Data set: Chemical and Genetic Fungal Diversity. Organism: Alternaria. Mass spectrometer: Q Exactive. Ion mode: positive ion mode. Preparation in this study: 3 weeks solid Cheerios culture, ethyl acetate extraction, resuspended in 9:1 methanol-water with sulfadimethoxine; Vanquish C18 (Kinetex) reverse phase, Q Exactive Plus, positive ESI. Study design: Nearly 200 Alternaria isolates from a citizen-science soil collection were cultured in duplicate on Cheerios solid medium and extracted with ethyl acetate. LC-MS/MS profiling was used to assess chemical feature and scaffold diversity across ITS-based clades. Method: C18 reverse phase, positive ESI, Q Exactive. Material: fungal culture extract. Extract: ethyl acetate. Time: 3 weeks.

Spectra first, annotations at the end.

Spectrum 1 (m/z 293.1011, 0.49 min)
up to 5%: m/z 95.0841, 137.0232, 173.0591, 182.9727, 197.0594 [C13H9O2+], 198.0665, 203.1064 [C13H15O2+], 210.9898, 211.0748 [C14H11O2+], 213.0919, 229.0005, 231.1008 [C14H15O3+], 243.0632, 274.0703, 275.1990
5 to 25%: m/z 201.0903 [C13H13O2+], 229.0855 [C14H13O3+], 239.0700 [C15H11O3+], 258.0836, 293.1024 [C15H17O6+ precursor]
25 to 60%: m/z 275.0911 [C15H15O5+]
over 60%: m/z 257.0803 [C15H13O4+]
Spectrum 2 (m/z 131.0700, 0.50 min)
up to 5%: m/z 53.0025, 55.0544, 57.0701, 59.0493 [C3H7O+], 70.0731, 72.0523, 84.0442, 85.0282 [C4H5O2+], 86.0962, 88.0755, 95.0489 [C6H7O+], 101.0596, 103.0538, 114.0626
5 to 25%: m/z 67.0542 [C5H7+], 85.0646 [C5H9O+], 89.0595 [C4H9O2+], 103.0387 [C4H7O3+], 131.0699 [C6H11O3+ precursor]
25 to 60%: m/z 71.0490 [C4H7O+], 113.0594 [C6H9O2+]
over 60%: m/z 69.0698 [C5H9+]
Spectrum 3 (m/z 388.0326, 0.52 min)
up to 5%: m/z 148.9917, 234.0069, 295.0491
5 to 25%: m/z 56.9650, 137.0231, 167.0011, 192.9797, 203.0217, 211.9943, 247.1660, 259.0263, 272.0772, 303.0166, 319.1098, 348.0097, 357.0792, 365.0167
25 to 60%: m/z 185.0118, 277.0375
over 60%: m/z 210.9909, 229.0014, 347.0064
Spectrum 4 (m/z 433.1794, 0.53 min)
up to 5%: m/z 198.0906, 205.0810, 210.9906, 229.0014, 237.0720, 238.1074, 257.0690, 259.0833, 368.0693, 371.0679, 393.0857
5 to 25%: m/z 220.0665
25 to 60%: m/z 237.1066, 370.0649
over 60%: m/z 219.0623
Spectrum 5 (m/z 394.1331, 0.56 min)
5 to 25%: m/z 69.0699 [C5H9+], 105.0698 [C8H9+], 137.0229 [C7H5O3+], 141.0545 [C7H9O3+], 157.0490 [C7H9O4+], 173.0447 [C7H9O5+], 197.0803 [C10H13O4+], 198.1116 [C10H16NO3+], 201.0392 [C8H9O6+], 229.0014, 241.1032, 257.0699, 275.0801, 304.1807, 309.0600 [C14H13O8+], 327.0708 [C14H15O9+], 353.0066
25 to 60%: m/z 109.0283 [C6H5O2+], 198.9975
over 60%: m/z 81.0334 [C5H5O+], 127.0387 [C6H7O3+], 155.0336 [C7H7O4+]
Spectrum 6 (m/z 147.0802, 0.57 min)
up to 5%: m/z 55.0180 [C3H3O+], 69.0335 [C4H5O+], 92.0574, 93.0698 [C7H9+], 100.1118, 107.0491 [C7H7O+], 118.0648, 120.0441, 120.0888, 123.9643, 125.0707, 132.0565, 137.0959
5 to 25%: m/z 103.0541 [C8H7+], 105.0697 [C8H9+], 117.0696 [C9H9+], 118.0731, 119.0489 [C8H7O+]
25 to 60%: m/z 91.0540 [C7H7+], 119.0853 [C9H11+], 129.0696 [C10H9+]
over 60%: m/z 147.0802 [C10H11O+ precursor]
Spectrum 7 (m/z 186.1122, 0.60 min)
up to 5%: m/z 67.0542 [C5H7+], 79.0540 [C6H7+], 82.0730, 85.0646 [C5H9O+], 93.0697 [C7H9+], 115.0499, 123.1165, 144.1017 [C7H14NO2+]
5 to 25%: m/z 57.0701 [C4H9+], 85.0282 [C4H5O2+], 102.0548 [C4H8NO2+], 102.0911 [C5H12NO+], 108.0806 [C7H10N+], 121.1009, 126.0911 [C7H12NO+], 127.0751 [C7H11O2+], 150.0909 [C9H12NO+], 167.1064
25 to 60%: m/z 60.0445 [C2H6NO+], 81.0697 [C6H9+], 109.0646 [C7H9O+]
over 60%: m/z 186.1120 [C9H16NO3+ precursor]
Spectrum 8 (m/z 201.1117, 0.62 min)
up to 5%: m/z 67.0542 [C5H7+], 97.0282 [C5H5O2+], 97.0646 [C6H9O+], 115.0387 [C5H7O3+], 166.0940
5 to 25%: m/z 59.0493 [C3H7O+], 69.0698 [C5H9+], 71.0490 [C4H7O+], 91.0540 [C7H7+], 95.0853 [C7H11+], 109.1010 [C8H13+], 121.0645 [C8H9O+], 123.0437 [C7H7O2+]
25 to 60%: m/z 93.0697 [C7H9+], 119.0853 [C9H11+], 121.1009, 137.0958 [C9H13O+], 147.0801 [C10H11O+], 183.1012 [C10H15O3+]
over 60%: m/z 79.0541 [C6H7+], 165.0906 [C10H13O2+], 201.1116 [C10H17O4+ precursor]
Spectrum 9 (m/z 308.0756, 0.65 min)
up to 5%: m/z 53.0388, 110.0315, 136.0390, 138.0265, 291.0498
5 to 25%: m/z 81.0333 [C5H5O+], 108.0442 [C6H6NO+], 154.0494 [C7H8NO3+]
25 to 60%: m/z 137.0231 [C7H5O3+]
over 60%: m/z 109.0282 [C6H5O2+]
Spectrum 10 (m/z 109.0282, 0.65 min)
up to 5%: m/z 54.0422, 79.0541, 81.0696, 82.0366
5 to 25%: m/z 53.0388 [C4H5+]
25 to 60%: m/z 81.0333 [C5H5O+]
over 60%: m/z 109.0282 [C6H5O2+ precursor]
Spectrum 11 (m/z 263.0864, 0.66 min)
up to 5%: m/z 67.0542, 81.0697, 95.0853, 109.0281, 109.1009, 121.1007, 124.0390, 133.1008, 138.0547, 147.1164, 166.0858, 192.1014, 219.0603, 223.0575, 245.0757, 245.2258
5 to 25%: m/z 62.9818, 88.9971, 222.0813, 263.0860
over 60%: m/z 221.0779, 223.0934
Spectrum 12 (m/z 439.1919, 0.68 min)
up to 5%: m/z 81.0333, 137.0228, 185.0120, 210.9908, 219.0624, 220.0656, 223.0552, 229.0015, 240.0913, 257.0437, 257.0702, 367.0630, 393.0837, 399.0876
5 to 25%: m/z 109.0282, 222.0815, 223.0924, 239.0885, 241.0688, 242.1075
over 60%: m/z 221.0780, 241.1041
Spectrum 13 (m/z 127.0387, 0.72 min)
up to 5%: m/z 57.0337, 81.0697, 82.0366, 85.0282, 99.0438, 109.0645, 110.0315
5 to 25%: m/z 53.0388 [C4H5+]
25 to 60%: m/z 127.0387 [C6H7O3+ precursor]
over 60%: m/z 81.0333 [C5H5O+], 109.0282 [C6H5O2+]
Spectrum 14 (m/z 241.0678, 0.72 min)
up to 5%: m/z 69.0698, 93.0697, 135.0803, 163.0362, 181.0852, 198.1120, 199.1154, 222.0791, 224.0604
5 to 25%: m/z 181.0468 [C7H10NaO4+], 209.0417 [C8H10NaO5+], 223.0910
over 60%: m/z 223.0574 [C9H12NaO5+], 241.0678 [C9H14NaO6+ precursor]
Spectrum 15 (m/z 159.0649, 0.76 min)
up to 5%: m/z 81.0334 [C5H5O+], 109.0282 [C6H5O2+], 128.9505, 146.9610
5 to 25%: m/z 55.0180 [C3H3O+], 56.9650, 67.0542 [C5H7+], 71.0491 [C4H7O+], 73.0283 [C3H5O2+], 85.0282 [C4H5O2+], 95.0490 [C6H7O+], 97.0282 [C5H5O2+], 99.0439 [C5H7O2+], 112.0472, 115.0043, 123.0438 [C7H7O2+], 124.0097, 159.0650 [C7H11O4+ precursor]
25 to 60%: m/z 83.0490 [C5H7O+], 113.0594 [C6H9O2+], 141.0543 [C7H9O3+]
over 60%: m/z 111.0438 [C6H7O2+]
Spectrum 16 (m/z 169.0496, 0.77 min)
up to 5%: m/z 81.0697, 95.0853, 113.0594
5 to 25%: m/z 53.0388 [C4H5+], 65.0387 [C5H5+], 79.0541 [C6H7+], 93.0333 [C6H5O+], 95.0490 [C6H7O+], 97.0647, 108.0442, 109.0645, 123.0438 [C7H7O2+], 123.0802, 127.0387 [C6H7O3+], 136.0391, 141.0544, 151.0387 [C8H7O3+], 151.0747
25 to 60%: m/z 137.0231 [C7H5O3+], 169.0492 [C8H9O4+ precursor]
over 60%: m/z 81.0334 [C5H5O+], 109.0282 [C6H5O2+]
Spectrum 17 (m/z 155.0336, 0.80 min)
up to 5%: m/z 82.0367, 85.0282, 110.0315
5 to 25%: m/z 53.0388 [C4H5+], 71.0127 [C3H3O2+], 127.0387 [C6H7O3+], 137.0231 [C7H5O3+], 155.0336 [C7H7O4+ precursor]
25 to 60%: m/z 81.0334 [C5H5O+]
over 60%: m/z 109.0282 [C6H5O2+]
Spectrum 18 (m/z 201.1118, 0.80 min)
up to 5%: m/z 67.0542 [C5H7+]
5 to 25%: m/z 59.0493 [C3H7O+], 91.0540 [C7H7+], 95.0490 [C6H7O+], 95.0853 [C7H11+], 97.0283 [C5H5O2+], 97.0646 [C6H9O+], 109.0646 [C7H9O+], 109.1010 [C8H13+], 115.0388 [C5H7O3+], 121.0646 [C8H9O+], 141.0542 [C7H9O3+]
25 to 60%: m/z 93.0697 [C7H9+], 119.0853 [C9H11+], 123.0438 [C7H7O2+], 137.0959 [C9H13O+], 147.0802 [C10H11O+]
over 60%: m/z 79.0541 [C6H7+], 121.1010, 165.0907 [C10H13O2+], 183.1013 [C10H15O3+], 201.1118 [C10H17O4+ precursor]
Spectrum 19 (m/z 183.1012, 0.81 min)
5 to 25%: m/z 67.0542 [C5H7+], 79.0541 [C6H7+], 91.0540 [C7H7+], 93.0697 [C7H9+], 95.0489 [C6H7O+], 95.0853 [C7H11+], 109.1010 [C8H13+], 111.0438 [C6H7O2+], 113.9635, 119.0853 [C9H11+], 121.0645 [C8H9O+], 123.0801 [C8H11O+], 125.0595 [C7H9O2+], 137.0959 [C9H13O+], 139.0751 [C8H11O2+], 141.0543 [C7H9O3+], 147.0803 [C10H11O+], 165.1023, 167.0699 [C9H11O3+]
25 to 60%: m/z 123.0438 [C7H7O2+], 165.0904 [C10H13O2+]
over 60%: m/z 183.1010 [C10H15O3+ precursor]
Spectrum 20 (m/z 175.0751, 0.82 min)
up to 5%: m/z 69.0698, 79.0541, 81.0697, 91.0540 [C7H7+], 93.0697 [C7H9+], 95.0854, 105.0696, 111.0804, 119.0853, 121.1009, 125.0022, 131.0174, 133.0648, 139.1114, 144.0565, 147.0439, 148.0839, 156.0474, 161.0549
5 to 25%: m/z 147.0801 [C10H11O+]
25 to 60%: m/z 160.0515 [C10H8O2+•]
over 60%: m/z 175.0750 [C11H11O2+ precursor]
Spectrum 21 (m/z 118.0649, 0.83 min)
up to 5%: m/z 55.0181, 55.0543, 57.0336, 57.0701, 58.0653, 59.0731, 60.0444, 65.0386, 77.0385, 79.0541, 100.0754, 100.1118, 101.0593, 103.0541, 104.0616, 105.0445
5 to 25%: m/z 53.0388 [C4H5+], 72.0807, 95.0490, 115.0540
over 60%: m/z 91.0540 [C7H7+], 118.0649 [C8H8N+ precursor]
Spectrum 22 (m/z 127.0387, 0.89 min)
up to 5%: m/z 57.0337, 71.0490, 81.0697, 82.0366, 85.0282, 99.0438, 109.0645, 110.0316
5 to 25%: m/z 53.0388 [C4H5+]
over 60%: m/z 81.0333 [C5H5O+], 109.0282 [C6H5O2+], 127.0387 [C6H7O3+ precursor]
Spectrum 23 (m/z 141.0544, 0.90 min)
5 to 25%: m/z 55.0180 [C3H3O+], 79.0541 [C6H7+], 81.0697, 85.0282 [C4H5O2+], 95.0853, 97.0282 [C5H5O2+], 97.0649 [C6H9O+], 99.0439 [C5H7O2+], 105.0333 [C7H5O+], 111.0439 [C6H7O2+], 113.9635, 123.0074, 126.0309 [C6H6O3+•]
25 to 60%: m/z 67.0542 [C5H7+], 71.0490 [C4H7O+], 81.0333 [C5H5O+], 83.0490 [C5H7O+], 95.0489 [C6H7O+], 109.0282 [C6H5O2+], 113.0594 [C6H9O2+], 123.0438 [C7H7O2+]
over 60%: m/z 141.0543 [C7H9O3+ precursor]
Spectrum 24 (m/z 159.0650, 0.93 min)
up to 5%: m/z 81.0333 [C5H5O+], 85.0282 [C4H5O2+], 146.9610
5 to 25%: m/z 55.0180 [C3H3O+], 56.9650, 67.0542 [C5H7+], 71.0491 [C4H7O+], 73.0283 [C3H5O2+], 95.0490 [C6H7O+], 95.0853, 97.0282 [C5H5O2+], 112.0472, 113.9634, 115.0044, 123.0438 [C7H7O2+], 124.0097, 159.0650 [C7H11O4+ precursor]
25 to 60%: m/z 83.0490 [C5H7O+], 99.0438 [C5H7O2+], 113.0594 [C6H9O2+], 141.0543 [C7H9O3+]
over 60%: m/z 111.0438 [C6H7O2+]
Spectrum 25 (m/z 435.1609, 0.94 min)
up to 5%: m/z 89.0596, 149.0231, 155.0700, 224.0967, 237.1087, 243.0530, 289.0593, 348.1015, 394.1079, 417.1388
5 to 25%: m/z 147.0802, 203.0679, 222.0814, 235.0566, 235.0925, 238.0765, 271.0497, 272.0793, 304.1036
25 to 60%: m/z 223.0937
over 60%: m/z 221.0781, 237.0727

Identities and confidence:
1 (293.1011): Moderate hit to Altenuene, COc1cc(O)c2c(c1)C1=CC(O)C(O)CC1(C)OC2=O; C15H16O6 as [M+H]+. The formula is firmer than the structure. (Organoheterocyclic compounds / Benzopyrans)
2 (131.0700): Mevalolactone, C6H10O3, [M+H]+, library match (level 2). SMILES CC1(O)CCOC(=O)C1. Compound class: Organoheterocyclic compounds / Lactones.
3 (388.0326): No annotation.
4 (433.1794): Not annotated.
5 (394.1331): Ion C15H24NO11+, likely [M+NH4]+ of C15H20O11; structure open.
6 (147.0802): Composition C10H11O+; not identified further.
7 (186.1122): Composition C9H16NO3+; not identified further.
8 (201.1117): Composition C10H17O4+; not identified further. (p = 1.00)
9 (308.0756): Composition C14H14NO7+; not identified further. (p = 0.99)
10 (109.0282): Composition C6H5O2+; not identified further. (p = 1.00)
11 (263.0864): No confident match or formula.
12 (439.1919): No confident match or formula.
13 (127.0387): Composition C6H7O3+; not identified further. (p = 1.00)
14 (241.0678): Ion C9H14NaO6+, likely [M+Na]+ of C9H14O6; structure open. (p = 0.98)
15 (159.0649): Ion C7H11O4+, likely [M+H]+ of C7H10O4; structure open. (p = 0.92)
16 (169.0496): Level 3: related to the [M+H-H2O]+ ion of Vanylglycol, COc1cc(C(O)CO)ccc1O, with +O -CH2 (+1.9793 Da). Ion formula C8H9O4+. The scaffold is a hypothesis.
17 (155.0336): Composition C7H7O4+; not identified further.
18 (201.1118): Composition C10H17O4+; not identified further. (p = 1.00)
19 (183.1012): Composition C10H15O3+; not identified further.
20 (175.0751): Composition C11H11O2+; not identified further.
21 (118.0649): Composition C8H8N+; not identified further. (p = 1.00)
22 (127.0387): Composition C6H7O3+; not identified further.
23 (141.0544): Composition C7H9O3+; not identified further.
24 (159.0650): Composition C7H11O4+; not identified further.
25 (435.1609): Not annotated.
